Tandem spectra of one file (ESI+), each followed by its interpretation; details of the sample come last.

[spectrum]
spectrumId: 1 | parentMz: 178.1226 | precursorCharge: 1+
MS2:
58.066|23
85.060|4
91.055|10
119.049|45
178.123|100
Ion formula C11H16NO+; adduct and structure open. Class: Benzene and substituted derivatives. Confidence 1.00. It comes off at 104 s.
Candidates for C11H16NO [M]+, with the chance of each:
(3-formylphenyl)methyl-trimethylazanium, C[N+](C)(C)Cc1cccc(C=O)c1: 18%
(2-formylphenyl)methyl-trimethylazanium, C[N+](C)(C)Cc1ccccc1C=O: 18%
trimethyl(phenacyl)azanium, C[N+](C)(C)CC(=O)c1ccccc1: 16%
(4-formylphenyl)methyl-trimethylazanium, C[N+](C)(C)Cc1ccc(C=O)cc1: 4%
something else: 44%
Peak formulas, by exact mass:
178.123: C11H16NO+ precursor
119.049: C8H7O+ (loss of C3H9N)
91.055: C7H7+ (loss of C4H9NO)
58.066: C3H8N+

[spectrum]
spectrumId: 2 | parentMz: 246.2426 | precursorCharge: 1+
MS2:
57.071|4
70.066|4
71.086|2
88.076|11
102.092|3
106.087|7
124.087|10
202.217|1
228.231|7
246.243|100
Ion formula C14H32NO2+; adduct and structure open. Class: Fatty Acyls. Confidence 1.00. It comes off at 130 s.
Peak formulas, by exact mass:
246.243: C14H32NO2+ precursor
202.217: C12H28NO+ (loss of C2H4O)
71.086: C5H11+
57.071: C4H9+

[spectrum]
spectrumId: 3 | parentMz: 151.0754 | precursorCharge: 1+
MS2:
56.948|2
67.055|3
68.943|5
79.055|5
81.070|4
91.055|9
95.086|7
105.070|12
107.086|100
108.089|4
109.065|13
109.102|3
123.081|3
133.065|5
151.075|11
Ion C9H11O2+, likely [M+H]+ of C9H10O2; structure open. Class: Benzene and substituted derivatives. Confidence 0.97. It comes off at 134 s.
Candidates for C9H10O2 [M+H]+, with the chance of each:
3,4-Dimethylbenzoic acid, Cc1ccc(C(=O)O)cc1C: 11%
Hydrocinnamic acid, O=C(O)CCc1ccccc1: 9%
3,5-dimethylbenzoic acid, Cc1cc(C)cc(C(=O)O)c1: 8%
2,3-dimethylbenzoic acid, Cc1cccc(C(=O)O)c1C: 7%
2,4-dimethylbenzoic acid, Cc1ccc(C(=O)O)c(C)c1: 5%
something else: 60%
Peak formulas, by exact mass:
151.075: C9H11O2+ precursor
133.065: C9H9O+ (loss of H2O)
109.065: C7H9O+ (loss of C2H2O)
107.086: C8H11+ (loss of CO2)
105.070: C8H9+ (loss of CH2O2)
95.086: C7H11+ (loss of C2O2)
91.055: C7H7+ (loss of C2H4O2)
79.055: C6H7+ (loss of C3H4O2)

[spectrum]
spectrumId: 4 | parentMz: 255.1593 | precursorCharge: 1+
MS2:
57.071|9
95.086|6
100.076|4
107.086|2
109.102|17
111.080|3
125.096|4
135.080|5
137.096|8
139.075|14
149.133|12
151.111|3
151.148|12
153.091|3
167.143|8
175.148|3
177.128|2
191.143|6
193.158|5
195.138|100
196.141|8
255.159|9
Ion formula C14H23O4+; adduct and structure open. Confidence 0.99. It comes off at 139 s.
Peak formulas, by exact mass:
255.159: C14H23O4+ precursor
195.138: C12H19O2+ (loss of C2H4O2)
193.158: C13H21O+ (loss of CH2O3)
191.143: C13H19O+ (loss of CH2O2 + H2O)
167.143: C11H19O+ (loss of C3H4O3)
151.148: C11H19+
149.133: C11H17+
139.075: C8H11O2+
137.096: C9H13O+
135.080: C9H11O+
109.102: C8H13+
95.086: C7H11+
57.071: C4H9+

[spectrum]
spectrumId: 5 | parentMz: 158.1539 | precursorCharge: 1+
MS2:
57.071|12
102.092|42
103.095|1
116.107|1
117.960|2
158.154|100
Ion C9H20NO+, likely [M+H]+ of C9H19NO; structure open. Confidence 0.98. It comes off at 139 s.
Peak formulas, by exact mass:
158.154: C9H20NO+ precursor
102.092: C5H12NO+ (loss of C4H8)
57.071: C4H9+

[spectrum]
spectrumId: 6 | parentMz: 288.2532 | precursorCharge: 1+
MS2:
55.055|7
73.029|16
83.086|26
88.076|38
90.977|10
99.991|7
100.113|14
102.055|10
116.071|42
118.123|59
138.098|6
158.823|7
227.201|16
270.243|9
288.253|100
Ion C16H34NO3+, likely [M+H]+ of C16H33NO3; structure open. Confidence 0.74. It comes off at 140 s.
Peak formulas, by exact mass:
288.253: C16H34NO3+ precursor
270.243: C16H32NO2+ (loss of H2O)
227.201: C14H27O2+ (loss of C2H7NO)
118.123: C6H16NO+
116.071: C5H10NO2+
102.055: C4H8NO2+
100.113: C6H14N+
88.076: C4H10NO+
83.086: C6H11+
73.029: C3H5O2+
55.055: C4H7+

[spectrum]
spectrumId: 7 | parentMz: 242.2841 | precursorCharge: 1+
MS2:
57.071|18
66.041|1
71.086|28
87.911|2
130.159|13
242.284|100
Ion formula C16H36N+; adduct and structure open. Class: Organonitrogen compounds. Confidence 1.00. It comes off at 141 s.
Peak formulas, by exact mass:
242.284: C16H36N+ precursor
130.159: C8H20N+
71.086: C5H11+
57.071: C4H9+

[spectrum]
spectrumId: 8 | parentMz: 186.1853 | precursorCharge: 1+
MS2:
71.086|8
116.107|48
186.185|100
Ion C11H24NO+, likely [M+H]+ of C11H23NO; structure open. Confidence 0.99. It comes off at 148 s.
Candidates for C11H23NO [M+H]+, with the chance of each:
4-methyl-N-(2-methylbutyl)pentanamide, CCC(C)CNC(=O)CCC(C)C: 18%
CCC(C)CNC(=O)C(C)C(C)C (in silico): 13%
N-[(2S)-2-methylbutyl]hexanamide, CCCCCC(=O)NCC(C)CC: 11%
N-pentylhexanamide, CCCCCNC(=O)CCCCC: 5%
3-methyl-N-(2-methylbutyl)pentanamide, CCC(C)CNC(=O)CC(C)CC: 3%
something else: 50%
Peak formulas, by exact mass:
186.185: C11H24NO+ precursor
116.107: C6H14NO+ (loss of C5H10)
71.086: C5H11+

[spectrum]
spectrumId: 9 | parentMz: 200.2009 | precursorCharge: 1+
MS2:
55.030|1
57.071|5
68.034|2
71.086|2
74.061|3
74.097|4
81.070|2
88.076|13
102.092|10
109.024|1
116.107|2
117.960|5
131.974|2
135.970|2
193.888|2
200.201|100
Ion C12H26NO+, likely [M+H]+ of C12H25NO; structure open. Class: Fatty Acyls. Confidence 0.96. It comes off at 150 s.
Candidates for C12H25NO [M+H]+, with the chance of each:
Dodecanamide, CCCCCCCCCCCC(N)=O: 22%
N,N-Dimethyldecanamide, CCCCCCCCCC(=O)N(C)C: 6%
something else: 72%
Peak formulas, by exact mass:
200.201: C12H26NO+ precursor
116.107: C6H14NO+ (loss of C6H12)
102.092: C5H12NO+ (loss of C7H14)
88.076: C4H10NO+
81.070: C6H9+
74.097: C4H12N+
74.061: C3H8NO+
71.086: C5H11+
57.071: C4H9+

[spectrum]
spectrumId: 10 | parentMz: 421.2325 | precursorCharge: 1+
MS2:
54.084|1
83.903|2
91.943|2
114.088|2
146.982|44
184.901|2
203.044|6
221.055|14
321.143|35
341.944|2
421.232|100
Ion C18H39NaO7P+, likely [M+Na]+ of C18H39O7P; structure open. Class: Organic phosphoric acids and derivatives. Confidence 1.00. It comes off at 154 s.
Peak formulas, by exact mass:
421.232: C18H39NaO7P+ precursor
321.143: C12H27NaO6P+
221.055: C6H15NaO5P+
203.044: C6H13NaO4P+
146.982: C2H5NaO4P+

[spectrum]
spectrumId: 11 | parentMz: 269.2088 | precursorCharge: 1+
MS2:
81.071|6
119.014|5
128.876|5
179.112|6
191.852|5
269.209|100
No annotation. It comes off at 154 s.

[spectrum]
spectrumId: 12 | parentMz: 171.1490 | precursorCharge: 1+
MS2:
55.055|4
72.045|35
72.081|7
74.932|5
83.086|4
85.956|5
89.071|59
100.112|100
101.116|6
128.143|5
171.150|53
Ion C9H19N2O+, likely [M+H]+ of C9H18N2O; structure open. Confidence 0.91. It comes off at 161 s.
Peak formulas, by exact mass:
171.150: C9H19N2O+ precursor
128.143: C8H18N+ (loss of HNCO)
100.112: C6H14N+ (loss of C3H5NO)
89.071: C3H9N2O+ (loss of C6H10)
83.086: C6H11+ (loss of C3H8N2O)
72.081: C4H10N+ (loss of C5H9NO)
72.045: C3H6NO+ (loss of C6H13N)
55.055: C4H7+

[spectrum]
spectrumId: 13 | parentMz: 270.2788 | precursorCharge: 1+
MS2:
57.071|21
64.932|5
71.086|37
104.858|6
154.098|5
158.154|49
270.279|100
Ion C17H36NO+, likely [M+H]+ of C17H35NO; structure open. Confidence 0.97. It comes off at 166 s.
Candidates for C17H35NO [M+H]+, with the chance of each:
N,N-bis(2-ethylhexyl)formamide, CCCCC(CC)CN(C=O)CC(CC)CCCC: 15%
N,N-dioctylformamide, CCCCCCCCN(C=O)CCCCCCCC: 6%
N-octylnonanamide, CCCCCCCCNC(=O)CCCCCCCC: 4%
something else: 75%
Peak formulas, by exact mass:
270.279: C17H36NO+ precursor
158.154: C9H20NO+
71.086: C5H11+
57.071: C4H9+

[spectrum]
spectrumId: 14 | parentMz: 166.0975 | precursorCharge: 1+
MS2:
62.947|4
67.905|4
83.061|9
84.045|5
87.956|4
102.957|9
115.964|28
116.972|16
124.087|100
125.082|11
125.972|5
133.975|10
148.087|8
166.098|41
Ion C8H12N3O+, likely [M+H]+ of C8H11N3O; structure open. Confidence 0.92. It comes off at 342 s.
Peak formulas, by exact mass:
166.098: C8H12N3O+ precursor
148.087: C8H10N3+ (loss of H2O)
124.087: C6H10N3+ (loss of C2H2O)
84.045: C4H6NO+ (loss of C4H6N2)
83.061: C4H7N2+ (loss of C4H5NO)

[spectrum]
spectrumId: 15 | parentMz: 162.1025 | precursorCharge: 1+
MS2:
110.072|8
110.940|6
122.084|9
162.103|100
Ion C9H12N3+, likely [M+H]+ of C9H11N3; structure open. Confidence 0.92. It comes off at 344 s.
Peak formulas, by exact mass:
162.103: C9H12N3+ precursor
122.084: C7H10N2+•
110.072: C5H8N3+ (loss of C4H4)

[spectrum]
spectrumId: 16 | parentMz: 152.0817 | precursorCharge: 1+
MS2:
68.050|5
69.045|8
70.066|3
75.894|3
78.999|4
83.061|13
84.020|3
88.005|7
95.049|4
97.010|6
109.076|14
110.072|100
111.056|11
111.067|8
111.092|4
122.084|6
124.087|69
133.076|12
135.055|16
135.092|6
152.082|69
Ion formula C7H10N3O+; adduct and structure open. Confidence 1.00. It comes off at 345 s.
Peak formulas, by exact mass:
152.082: C7H10N3O+ precursor
135.055: C7H7N2O+ (loss of NH3)
124.087: C6H10N3+ (loss of CO)
111.056: C5H7N2O+ (loss of C2H3N)
110.072: C5H8N3+ (loss of C2H2O)
109.076: C6H9N2+ (loss of HNCO)
83.061: C4H7N2+ (loss of C3H3NO)
69.045: C3H5N2+ (loss of C4H5NO)
68.050: C4H6N+ (loss of C3H4N2O)

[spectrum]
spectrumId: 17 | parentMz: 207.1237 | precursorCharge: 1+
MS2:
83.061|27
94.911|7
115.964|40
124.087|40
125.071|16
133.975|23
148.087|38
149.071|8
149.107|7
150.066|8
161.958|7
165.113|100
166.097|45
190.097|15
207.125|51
Ion formula C10H15N4O+; adduct and structure open. Confidence 0.95. It comes off at 345 s.
Peak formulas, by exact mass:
207.125: C10H15N4O+ precursor
190.097: C10H12N3O+ (loss of NH3)
166.097: C8H12N3O+ (loss of C2H3N)
165.113: C8H13N4+ (loss of C2H2O)
150.066: C7H8N3O+ (loss of C3H7N)
149.107: C9H13N2+ (loss of CH2N2O)
149.071: C8H9N2O+ (loss of C2H6N2)
148.087: C8H10N3+ (loss of C2H5NO)
125.071: C6H9N2O+ (loss of C4H6N2)
124.087: C6H10N3+ (loss of C4H5NO)
83.061: C4H7N2+

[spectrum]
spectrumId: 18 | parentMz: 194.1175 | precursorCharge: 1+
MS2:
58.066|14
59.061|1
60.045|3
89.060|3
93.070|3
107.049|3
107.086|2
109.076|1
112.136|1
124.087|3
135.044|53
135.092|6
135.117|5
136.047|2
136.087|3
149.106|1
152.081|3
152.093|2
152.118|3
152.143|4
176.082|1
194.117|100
Ion formula C11H16NO2+; adduct and structure open. Confidence 1.00. It comes off at 348 s.
Candidates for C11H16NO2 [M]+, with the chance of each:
(4-carboxyphenyl)methyl-trimethylazanium, C[N+](C)(C)Cc1ccc(C(=O)O)cc1: 21%
something else: 79%
Peak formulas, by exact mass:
194.117: C11H16NO2+ precursor
135.117: C10H15+ (loss of CHNO2)
135.044: C8H7O2+ (loss of C3H9N)
107.049: C7H7O+ (loss of C4H9NO)
93.070: C7H9+
60.045: C2H6NO+
58.066: C3H8N+

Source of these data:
Study organism: Rattus norvegicus
Instrument: Q Exactive
Run details: method: wash method
Data set: ONR Primary - Stool and Plasma
Repository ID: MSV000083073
